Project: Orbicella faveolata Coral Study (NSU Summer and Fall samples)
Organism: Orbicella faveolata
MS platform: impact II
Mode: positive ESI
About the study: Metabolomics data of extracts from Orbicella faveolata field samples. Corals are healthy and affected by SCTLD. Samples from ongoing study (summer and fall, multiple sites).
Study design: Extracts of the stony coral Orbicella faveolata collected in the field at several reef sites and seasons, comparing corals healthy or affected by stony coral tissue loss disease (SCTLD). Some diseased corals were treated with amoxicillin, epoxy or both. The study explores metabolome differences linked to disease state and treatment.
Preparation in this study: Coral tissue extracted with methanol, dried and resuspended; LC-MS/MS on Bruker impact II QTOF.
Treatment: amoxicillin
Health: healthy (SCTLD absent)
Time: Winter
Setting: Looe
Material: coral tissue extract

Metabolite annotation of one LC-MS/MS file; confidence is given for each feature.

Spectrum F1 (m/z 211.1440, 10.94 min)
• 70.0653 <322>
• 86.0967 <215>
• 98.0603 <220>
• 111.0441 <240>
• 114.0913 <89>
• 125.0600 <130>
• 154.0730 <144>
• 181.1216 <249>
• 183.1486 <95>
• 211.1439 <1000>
The ion is C11H19N2O2+. Likely class: Carboxylic acids and derivatives.
Peak assignments: m/z 211.1439 C11H19N2O2+ (precursor) | m/z 183.1486 C10H19N2O+ (CO lost) | m/z 154.0730 C7H10N2O2+• | m/z 125.0600 C7H9O2+ (C4H10N2 lost) | m/z 114.0913 C6H12NO+ (C5H7NO lost) | m/z 111.0441 C6H7O2+ | m/z 98.0603 C5H8NO+ | m/z 86.0967 C5H12N+ | m/z 70.0653 C4H8N+

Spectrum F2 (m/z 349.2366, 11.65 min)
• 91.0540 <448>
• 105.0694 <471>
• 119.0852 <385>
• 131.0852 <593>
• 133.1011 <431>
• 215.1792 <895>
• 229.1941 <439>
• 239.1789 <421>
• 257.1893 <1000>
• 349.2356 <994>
The ion is C21H33O4+.
Peak assignments: m/z 349.2356 C21H33O4+ (precursor) | m/z 257.1893 C18H25O+ (C3H8O3 lost) | m/z 239.1789 C18H23+ | m/z 215.1792 C16H23+ | m/z 133.1011 C10H13+ | m/z 131.0852 C10H11+ | m/z 119.0852 C9H11+ | m/z 105.0694 C8H9+ | m/z 91.0540 C7H7+

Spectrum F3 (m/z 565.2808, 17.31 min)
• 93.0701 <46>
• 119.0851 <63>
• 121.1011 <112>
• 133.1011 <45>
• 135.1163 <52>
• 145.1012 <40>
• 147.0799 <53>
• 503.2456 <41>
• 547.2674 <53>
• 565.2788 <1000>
Formula only (level 4): C27H33FN10O3, [M+H]+.
Peak assignments: m/z 565.2788 C27H34FN10O3+ (precursor) | m/z 547.2674 C27H32FN10O2+ (H2O lost) | m/z 145.1012 C11H13+ | m/z 135.1163 C10H15+ | m/z 133.1011 C10H13+ | m/z 121.1011 C9H13+ | m/z 119.0851 C9H11+
